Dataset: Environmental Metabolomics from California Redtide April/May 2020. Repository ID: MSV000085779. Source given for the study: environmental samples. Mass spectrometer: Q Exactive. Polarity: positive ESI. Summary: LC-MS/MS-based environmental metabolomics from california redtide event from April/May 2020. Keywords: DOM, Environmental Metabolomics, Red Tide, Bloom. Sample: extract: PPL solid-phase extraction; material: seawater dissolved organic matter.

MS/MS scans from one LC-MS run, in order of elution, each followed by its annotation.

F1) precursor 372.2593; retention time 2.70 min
strong (>30%): 89.060 [C4H9O2+] 133.086 327.201 [C14H31O8+ (loss of C2H7N)]
medium (5-30%): 103.039 [C4H7O3+] 177.112 [C8H17O4+ (loss of C8H21NO4)] 195.123 [C8H19O5+ (loss of C8H19NO3)] 319.118 337.092 337.129 355.138
Annotation: C16H38NO8+; most likely C16H34O8 as [M+NH4]+. No structure assigned. (p = 0.92).
Chance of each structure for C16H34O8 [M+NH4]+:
CCOCCOCCOCCOCCOCCOCCOCCO: 0.20
other: 0.80

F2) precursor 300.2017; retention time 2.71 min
strong (>30%): 89.060 [C4H9O2+ (*CCOCCO)] 133.086 283.175
medium (5-30%): 177.112
weak (<5%): 87.045 107.071 151.096 195.123 221.138 239.149 [C10H23O6+ (*OCCOCCOCCOCCOCCO)]
Annotation: [M+NH4]+ of C12H26O7: Hexaethylene glycol, OCCOCCOCCOCCOCCOCCO. Class: Organooxygen compounds. (p = 0.95).
Chance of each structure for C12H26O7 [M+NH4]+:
Hexaethylene glycol, OCCOCCOCCOCCOCCOCCO: 0.95
other: 0.05

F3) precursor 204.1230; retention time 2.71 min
strong (>30%): 109.065 [C7H9O+ (loss of C2H9NO3)] 169.086 [C9H13O3+ (loss of H2O + NH3)]
medium (5-30%): 81.070 [C6H9+ (loss of C3H9NO4)] 111.044 [C6H7O2+ (loss of C3H11NO2)] 123.081 127.076 [C7H11O2+ (loss of C2H7NO2)] 141.091 [C8H13O2+ (loss of CH5NO2)]
weak (<5%): 79.055 151.075 187.097
Annotation: Composition C9H18NO4+; not identified further. Class: Lactones. (p = 1.00)

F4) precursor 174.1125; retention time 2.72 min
strong (>30%): 97.065 [C6H9O+ (loss of C2H7NO2)] 146.060
medium (5-30%): 111.081 [C7H11O+ (loss of CH5NO2)] 139.075 [C8H11O2+ (loss of H2O + NH3)] 157.086 [C8H13O3+ (loss of NH3)]
weak (<5%): 93.070 95.086 115.076 128.050
Annotation: C8H16NO3+; most likely C8H12O3 as [M+NH4]+. No structure assigned. (p = 0.94)

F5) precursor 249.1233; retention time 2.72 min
strong (>30%): 231.113 [C13H15N2O2+ (loss of H2O)] 249.123 [C13H17N2O3+ (precursor)]
medium (5-30%): 135.081 203.119 [C12H15N2O+ (loss of CH2O2)] 216.089
weak (<5%): 113.060 161.079 188.094 204.101 232.097 [C13H14NO3+ (loss of NH3)]
Annotation: C13H17N2O3+; most likely C13H16N2O3 as [M+H]+. No structure assigned. (p = 0.72).
Chance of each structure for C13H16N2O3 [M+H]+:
CC1=C(N2CC2)C(=O)C(CCO)=C(N2CC2)C1=O: 0.07
Cc1c(CO)c2c(n1C)C(=O)C=C(N(C)C)C2=O: 0.07
other: 0.86

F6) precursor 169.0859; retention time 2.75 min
strong (>30%): 81.070 [C6H9+ (loss of C3H4O3)] 109.065 [C7H9O+ (loss of C2H4O2)] 123.081
medium (5-30%): 79.055 [C6H7+ (loss of C3H6O3)] 111.044 [C6H7O2+ (loss of C3H6O)] 127.075 [C7H11O2+ (loss of C2H2O)] 169.085 [C9H13O3+ (precursor)]
weak (<5%): 141.091 151.075 [C9H11O2+ (loss of H2O)] 154.074
Annotation: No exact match. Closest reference: Vanylglycol, COc1cc(C(O)CO)ccc1O ([M+H-H2O]+ 167.0703), shifted by +2.0157 (+H2). That gives C9H13O3+. Treat the relationship as a lead only. Co-elutes with F3, which gives this ion as a fragment: possibly formed in the source.

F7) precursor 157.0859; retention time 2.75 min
strong (>30%): 97.065 [C6H9O+ (loss of C2H4O2)] 111.081 [C7H11O+ (loss of CH2O2)]
medium (5-30%): 93.070 [C7H9+ (loss of CH2O2 + H2O)] 95.086 [C7H11+ (loss of CH2O3)] 139.075 [C8H11O2+ (loss of H2O)]
weak (<5%): 79.055 91.055 115.076 125.060 157.086 [C8H13O3+ (precursor)]
Annotation: Composition C8H13O3+; not identified further. Class: Lactones. (p = 1.00)

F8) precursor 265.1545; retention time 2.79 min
strong (>30%): 247.144 [C14H19N2O2+ (loss of H2O)] 265.155 [C14H21N2O3+ (precursor)]
medium (5-30%): 120.081 [C8H10N+ (loss of C6H11NO3)] 170.089 219.150 [C13H19N2O+ (loss of CH2O2)] 221.129 [C12H17N2O2+ (loss of C2H4O)] 229.098 247.108 248.128
weak (<5%): 248.091
Annotation: C14H21N2O3+; most likely C14H20N2O3 as [M+H]+. No structure assigned. (p = 0.91)

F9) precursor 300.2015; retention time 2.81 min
strong (>30%): 89.060 [C4H9O2+ (*CCOCCO)] 133.086 283.175
medium (5-30%): 177.112
weak (<5%): 87.045 151.096 195.123 [C8H19O5+ (*OCCOCCOCCOCCO)] 221.138 239.149
Annotation: [M+NH4]+ of C12H26O7: Hexaethylene glycol, OCCOCCOCCOCCOCCOCCO. Class: Organooxygen compounds. (p = 0.95).
Chance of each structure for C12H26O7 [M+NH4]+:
Hexaethylene glycol, OCCOCCOCCOCCOCCOCCO: 0.95
other: 0.05

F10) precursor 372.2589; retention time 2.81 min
strong (>30%): 89.060 [C4H9O2+] 133.086 327.201 [C14H31O8+ (loss of C2H7N)]
medium (5-30%): 103.039 [C4H7O3+] 177.112 [C8H17O4+ (loss of C8H21NO4)] 195.123 [C8H19O5+ (loss of C8H19NO3)] 239.149 [C10H23O6+ (loss of C6H15NO2)] 319.117 337.128 355.140
Annotation: C16H38NO8+; most likely C16H34O8 as [M+NH4]+. No structure assigned. Class: Organooxygen compounds. (p = 0.95).
Chance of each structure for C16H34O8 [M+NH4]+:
CCOCCOCCOCCOCCOCCOCCOCCO: 0.20
other: 0.80

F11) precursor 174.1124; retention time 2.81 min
strong (>30%): 97.065 [C6H9O+ (loss of C2H7NO2)]
medium (5-30%): 111.081 [C7H11O+ (loss of CH5NO2)] 139.075 [C8H11O2+ (loss of H2O + NH3)] 146.060 157.086 [C8H13O3+ (loss of NH3)]
weak (<5%): 93.070 95.086 115.076
Annotation: C8H16NO3+; most likely C8H12O3 as [M+NH4]+. No structure assigned. (p = 0.92)

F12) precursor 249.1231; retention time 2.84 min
strong (>30%): 231.113 [C13H15N2O2+ (loss of H2O)] 249.123 [C13H17N2O3+ (precursor)]
medium (5-30%): 203.119 [C12H15N2O+ (loss of CH2O2)] 216.089
weak (<5%): 113.060 119.086 135.080 188.094 204.102 232.097
Annotation: C13H17N2O3+; most likely C13H16N2O3 as [M+H]+. No structure assigned. (p = 0.73).
Chance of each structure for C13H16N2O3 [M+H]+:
CC1=C(N2CC2)C(=O)C(CCO)=C(N2CC2)C1=O: 0.07
Cc1c(CO)c2c(n1C)C(=O)C=C(N(C)C)C2=O: 0.07
other: 0.86

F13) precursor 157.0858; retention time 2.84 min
strong (>30%): 97.065 [C6H9O+ (loss of C2H4O2)] 111.081 [C7H11O+ (loss of CH2O2)]
medium (5-30%): 93.070 [C7H9+ (loss of CH2O2 + H2O)] 139.075 [C8H11O2+ (loss of H2O)]
weak (<5%): 79.055 91.055 95.086 [C7H11+ (loss of CH2O3)] 115.076 125.060 157.086 [C8H13O3+ (precursor)]
Annotation: Composition C8H13O3+; not identified further. Class: Lactones. (p = 1.00)

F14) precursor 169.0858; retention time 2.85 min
strong (>30%): 81.070 [C6H9+ (loss of C3H4O3)] 109.065 [C7H9O+ (loss of C2H4O2)] 123.081
medium (5-30%): 79.055 [C6H7+ (loss of C3H6O3)] 111.044 [C6H7O2+ (loss of C3H6O)] 127.075 [C7H11O2+ (loss of C2H2O)] 154.074 169.085 [C9H13O3+ (precursor)]
weak (<5%): 95.086 151.076 [C9H11O2+ (loss of H2O)]
Annotation: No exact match. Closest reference: Vanylglycol, COc1cc(C(O)CO)ccc1O ([M+H-H2O]+ 167.0703), shifted by +2.0157 (+H2). That gives C9H13O3+. The scaffold is a hypothesis.

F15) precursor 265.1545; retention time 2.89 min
strong (>30%): 247.144 [C14H19N2O2+ (loss of H2O)] 265.155 [C14H21N2O3+ (precursor)]
medium (5-30%): 120.081 [C8H10N+ (loss of C6H11NO3)] 170.089 219.150 [C13H19N2O+ (loss of CH2O2)] 247.108
weak (<5%): 207.138 [C13H19O2+ (loss of CH2N2O)] 219.117 229.135 [C14H17N2O+ (loss of 2 H2O)] 248.127
Annotation: C14H21N2O3+; most likely C14H20N2O3 as [M+H]+. No structure assigned. Class: Carboxylic acids and derivatives. (p = 0.94)

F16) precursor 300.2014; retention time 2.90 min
strong (>30%): 89.060 [C4H9O2+ (*CCOCCO)] 133.086 283.175 [C12H27O7+ (loss of NH3)]
medium (5-30%): 177.112
weak (<5%): 87.045 151.096 195.123 221.138 239.149
Annotation: [M+NH4]+ of C12H26O7: Hexaethylene glycol, OCCOCCOCCOCCOCCOCCO. Class: Organooxygen compounds. (p = 0.95).
Chance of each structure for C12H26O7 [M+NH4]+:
Hexaethylene glycol, OCCOCCOCCOCCOCCOCCO: 0.95
other: 0.05

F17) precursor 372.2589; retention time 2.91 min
strong (>30%): 89.060 [C4H9O2+] 133.086 327.201 [C14H31O8+ (loss of C2H7N)]
medium (5-30%): 87.045 [C4H7O2+] 103.039 [C4H7O3+] 177.112 [C8H17O4+ (loss of C8H21NO4)] 195.123 [C8H19O5+ (loss of C8H19NO3)] 239.149 [C10H23O6+ (loss of C6H15NO2)] 319.117 337.128
Annotation: C16H38NO8+; most likely C16H34O8 as [M+NH4]+. No structure assigned. Class: Organooxygen compounds. (p = 0.94).
Chance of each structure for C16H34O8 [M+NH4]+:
CCOCCOCCOCCOCCOCCOCCOCCO: 0.20
other: 0.80

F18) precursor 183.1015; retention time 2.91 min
strong (>30%): 95.086 [C7H11+ (loss of C3H4O3)] 113.964 123.081 124.076 125.060 [C7H9O2+ (loss of C3H6O)] 141.091 [C8H13O2+ (loss of C2H2O)] 165.091 [C10H13O2+ (loss of H2O)]
medium (5-30%): 83.050 [C5H7O+ (loss of C5H8O2)] 137.096 166.086
Annotation: Composition C10H15O3+; not identified further. (p = 1.00)

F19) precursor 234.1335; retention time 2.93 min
strong (>30%): 97.065 [C6H9O+ (loss of C4H11NO4)]
medium (5-30%): 95.086 [C7H11+ (loss of C3H9NO5)] 111.081 [C7H11O+ (loss of C3H9NO4)] 139.075 [C8H11O2+ (loss of C2H9NO3)] 157.086 [C8H13O3+ (loss of C2H7NO2)]
weak (<5%): 93.070 103.039 188.003 199.096 216.102
Annotation: C10H20NO5+; most likely C10H16O5 as [M+NH4]+. No structure assigned. Class: Lactones. (p = 0.97)

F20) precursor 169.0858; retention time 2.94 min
strong (>30%): 81.070 [C6H9+ (loss of C3H4O3)] 109.065 [C7H9O+ (loss of C2H4O2)] 123.081
medium (5-30%): 79.055 [C6H7+ (loss of C3H6O3)] 111.044 [C6H7O2+ (loss of C3H6O)] 127.075 [C7H11O2+ (loss of C2H2O)] 154.074 169.085 [C9H13O3+ (precursor)]
weak (<5%): 141.091 151.075 [C9H11O2+ (loss of H2O)]
Annotation: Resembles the [M+H-H2O]+ spectrum of Vanylglycol (COc1cc(C(O)CO)ccc1O, m/z 167.0703); the precursor differs by +H2. That gives C9H13O3+. Treat the relationship as a lead only.

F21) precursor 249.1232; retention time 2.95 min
strong (>30%): 231.113 [C13H15N2O2+ (loss of H2O)] 249.124 [C13H17N2O3+ (precursor)]
medium (5-30%): 203.119 [C12H15N2O+ (loss of CH2O2)] 216.089
weak (<5%): 87.045 95.086 113.060 127.076 188.094 189.104
Annotation: C13H17N2O3+; most likely C13H16N2O3 as [M+H]+. No structure assigned. (p = 0.73).
Chance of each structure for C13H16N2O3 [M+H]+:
CC1=C(N2CC2)C(=O)C(CCO)=C(N2CC2)C1=O: 0.07
Cc1c(CO)c2c(n1C)C(=O)C=C(N(C)C)C2=O: 0.07
other: 0.86

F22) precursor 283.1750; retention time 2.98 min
strong (>30%): 89.060 [C4H9O2+ (*CCOCCO)] 133.086
medium (5-30%): 177.112 [C8H17O4+ (*CCOCCOCCOCCO)] 283.178 [C12H27O7+ (precursor)]
weak (<5%): 87.045 [C4H7O2+ (loss of C8H20O5)] 169.047 195.124 [C8H19O5+ (*OCCOCCOCCOCCO)] 225.073 239.149 [C10H23O6+ (loss of C2H4O)] 265.159
Annotation: Neutral formula C12H26O7 ([M+H]+); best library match Hexaethylene glycol, SMILES OCCOCCOCCOCCOCCOCCO. (Organooxygen compounds)

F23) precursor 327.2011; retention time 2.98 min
strong (>30%): 89.060 [C4H9O2+] 133.086
medium (5-30%): 177.112 [C8H17O4+ (loss of C6H14O4)] 327.202 [C14H31O8+ (precursor)]
weak (<5%): 87.045 107.071 239.149 283.175
Annotation: Composition C14H31O8+; not identified further. Class: Organooxygen compounds. (p = 1.00)

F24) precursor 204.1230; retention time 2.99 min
strong (>30%): 109.065 [C7H9O+ (loss of C2H9NO3)] 169.086 [C9H13O3+ (loss of H2O + NH3)]
medium (5-30%): 81.070 [C6H9+ (loss of C3H9NO4)] 111.044 [C6H7O2+ (loss of C3H11NO2)] 123.081 127.075 [C7H11O2+ (loss of C2H7NO2)] 141.091 [C8H13O2+ (loss of CH5NO2)]
weak (<5%): 79.055 99.081 187.096
Annotation: Composition C9H18NO4+; not identified further. (p = 1.00)

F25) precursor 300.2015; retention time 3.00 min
strong (>30%): 89.060 [C4H9O2+ (*CCOCCO)] 133.086 283.175 [C12H27O7+ (loss of NH3)]
medium (5-30%): 177.112
weak (<5%): 87.045 107.071 151.097 195.123 [C8H19O5+ (*OCCOCCOCCOCCO)] 239.149
Annotation: [M+NH4]+ of C12H26O7: Hexaethylene glycol, OCCOCCOCCOCCOCCOCCO. Class: Organooxygen compounds. (p = 0.95).
Chance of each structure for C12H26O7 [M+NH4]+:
Hexaethylene glycol, OCCOCCOCCOCCOCCOCCO: 0.95
other: 0.05

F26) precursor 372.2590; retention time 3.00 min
strong (>30%): 89.060 [C4H9O2+] 103.039 [C4H7O3+] 133.086 327.201 [C14H31O8+ (loss of C2H7N)]
medium (5-30%): 87.045 [C4H7O2+] 177.112 [C8H17O4+ (loss of C8H21NO4)] 195.123 [C8H19O5+ (loss of C8H19NO3)] 239.149 [C10H23O6+ (loss of C6H15NO2)] 279.144 337.129
Annotation: C16H38NO8+; most likely C16H34O8 as [M+NH4]+. No structure assigned. Class: Organooxygen compounds. (p = 0.94).
Chance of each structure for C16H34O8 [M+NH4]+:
CCOCCOCCOCCOCCOCCOCCOCCO: 0.20
other: 0.80

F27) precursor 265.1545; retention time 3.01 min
strong (>30%): 247.144 [C14H19N2O2+ (loss of H2O)] 265.155 [C14H21N2O3+ (precursor)]
medium (5-30%): 120.081 [C8H10N+ (loss of C6H11NO3)] 219.150 [C13H19N2O+ (loss of CH2O2)] 247.111
weak (<5%): 123.081 149.096 206.117 [C12H16NO2+ (loss of C2H5NO)] 229.135 248.127
Annotation: Composition C14H21N2O3+; not identified further. (p = 1.00)

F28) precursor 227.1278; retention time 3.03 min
strong (>30%): 109.065 [C7H9O+ (loss of C5H10O3)] 121.101 123.081 149.096 169.086 [C9H13O3+ (loss of C3H6O)]
medium (5-30%): 107.086 [C8H11+ (loss of C4H8O4)] 135.081 163.112 [C11H15O+ (loss of CH2O2 + H2O)] 191.107 [C12H15O2+ (loss of 2 H2O)] 227.124
Annotation: Composition C12H19O4+; not identified further. (p = 1.00)

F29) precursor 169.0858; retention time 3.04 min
strong (>30%): 81.070 [C6H9+ (loss of C3H4O3)] 109.065 [C7H9O+ (loss of C2H4O2)] 123.081
medium (5-30%): 79.055 [C6H7+ (loss of C3H6O3)] 111.044 [C6H7O2+ (loss of C3H6O)] 127.075 [C7H11O2+ (loss of C2H2O)] 169.085 [C9H13O3+ (precursor)]
weak (<5%): 141.091 151.075 154.074
Annotation: Composition C9H13O3+; not identified further. (p = 1.00)

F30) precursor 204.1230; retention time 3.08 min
strong (>30%): 109.065 [C7H9O+ (loss of C2H9NO3)] 169.086 [C9H13O3+ (loss of H2O + NH3)]
medium (5-30%): 81.070 [C6H9+ (loss of C3H9NO4)] 111.044 [C6H7O2+ (loss of C3H11NO2)] 123.081 127.075 [C7H11O2+ (loss of C2H7NO2)] 141.091 [C8H13O2+ (loss of CH5NO2)]
weak (<5%): 79.055 98.069 187.097
Annotation: Composition C9H18NO4+; not identified further. Class: Lactones. (p = 1.00)

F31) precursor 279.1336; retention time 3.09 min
strong (>30%): 147.092 [C9H11N2+ (loss of C5H8O4)] 279.133 [C14H19N2O4+ (precursor)]
medium (5-30%): 97.065 [C6H9O+ (loss of C8H10N2O3)] 123.081 163.111 [C11H15O+ (loss of C3H4N2O3)] 233.131 234.112 247.108 [C13H15N2O3+ (loss of CH4O)] 261.123 [C14H17N2O3+ (loss of H2O)] 262.107 [C14H16NO4+ (loss of NH3)]
Annotation: C14H19N2O4+; most likely C14H18N2O4 as [M+H]+. No structure assigned. (p = 0.78).
Chance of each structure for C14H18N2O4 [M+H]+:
alpha-ribazole, Cc1cc2ncn(C3OC(CO)C(O)C3O)c2cc1C: 0.17
other: 0.83

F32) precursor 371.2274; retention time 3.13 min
strong (>30%): 89.060 [C4H9O2+] 133.086
medium (5-30%): 177.112 [C8H17O4+ (loss of C8H18O5)]
weak (<5%): 87.045 [C4H7O2+] 107.071 131.070 283.175 327.202 353.120 371.227 [C16H35O9+ (precursor)]
Annotation: Composition C16H35O9+; not identified further. Class: Organooxygen compounds. (p = 0.99)

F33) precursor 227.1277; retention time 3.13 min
strong (>30%): 109.065 [C7H9O+ (loss of C5H10O3)] 121.101 123.081 149.096 169.086 [C9H13O3+ (loss of C3H6O)]
medium (5-30%): 113.060 [C6H9O2+ (loss of C6H10O2)] 135.081 163.112 [C11H15O+ (loss of CH2O2 + H2O)] 191.107 [C12H15O2+ (loss of 2 H2O)] 227.125
Annotation: Composition C12H19O4+; not identified further. (p = 1.00)

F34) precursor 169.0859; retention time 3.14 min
strong (>30%): 81.070 [C6H9+ (loss of C3H4O3)] 109.065 [C7H9O+ (loss of C2H4O2)] 123.081
medium (5-30%): 79.055 [C6H7+ (loss of C3H6O3)] 111.044 [C6H7O2+ (loss of C3H6O)] 127.076 [C7H11O2+ (loss of C2H2O)] 151.075 [C9H11O2+ (loss of H2O)] 154.074 169.087 [C9H13O3+ (precursor)]
weak (<5%): 141.091 [C8H13O2+ (loss of CO)]
Annotation: Composition C9H13O3+; not identified further. (p = 1.00)

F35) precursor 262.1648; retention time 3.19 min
strong (>30%): 101.060 [C5H9O2+ (loss of C7H15NO3)] 109.065 [C7H9O+ (loss of C5H15NO4)] 169.086 [C9H13O3+ (loss of C3H11NO2)] 227.128 [C12H19O4+ (loss of H2O + NH3)]
medium (5-30%): 111.044 [C6H7O2+ (loss of C6H17NO3)] 121.101 123.081 149.096 191.107 [C12H15O2+ (loss of H9NO3)] 209.117 [C12H17O3+ (loss of 2 H2O + NH3)]
Annotation: C12H24NO5+; most likely C12H20O5 as [M+NH4]+. No structure assigned. (p = 0.95)

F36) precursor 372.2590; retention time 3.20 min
strong (>30%): 89.060 [C4H9O2+] 133.086 327.201 [C14H31O8+ (loss of C2H7N)]
medium (5-30%): 90.064 103.039 [C4H7O3+] 134.089 177.112 [C8H17O4+ (loss of C8H21NO4)] 239.149 [C10H23O6+ (loss of C6H15NO2)] 372.260 [C16H38NO8+ (precursor)]
weak (<5%): 87.045 [C4H7O2+]
Annotation: C16H38NO8+; most likely C16H34O8 as [M+NH4]+. No structure assigned. Class: Organooxygen compounds. (p = 0.95).
Chance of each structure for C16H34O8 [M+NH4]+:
CCOCCOCCOCCOCCOCCOCCOCCO: 0.20
other: 0.80

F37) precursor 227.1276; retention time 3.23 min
strong (>30%): 109.065 [C7H9O+ (loss of C5H10O3)] 121.101 123.081 149.096 169.086 [C9H13O3+ (loss of C3H6O)]
medium (5-30%): 113.060 [C6H9O2+ (loss of C6H10O2)] 135.081 163.112 [C11H15O+ (loss of CH2O2 + H2O)] 191.107 [C12H15O2+ (loss of 2 H2O)] 227.125
Annotation: Composition C12H19O4+; not identified further. (p = 1.00)

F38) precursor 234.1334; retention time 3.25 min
strong (>30%): 97.065 [C6H9O+ (loss of C4H11NO4)] 111.081 [C7H11O+ (loss of C3H9NO4)] 139.075 [C8H11O2+ (loss of C2H9NO3)] 157.086 [C8H13O3+ (loss of C2H7NO2)]
medium (5-30%): 93.070 [C7H9+ (loss of C3H11NO5)] 95.086 [C7H11+ (loss of C3H9NO5)] 199.096 [C10H15O4+ (loss of H2O + NH3)]
weak (<5%): 153.091 181.086 216.102
Annotation: Composition C10H20NO5+; not identified further. Class: Lactones. (p = 1.00)
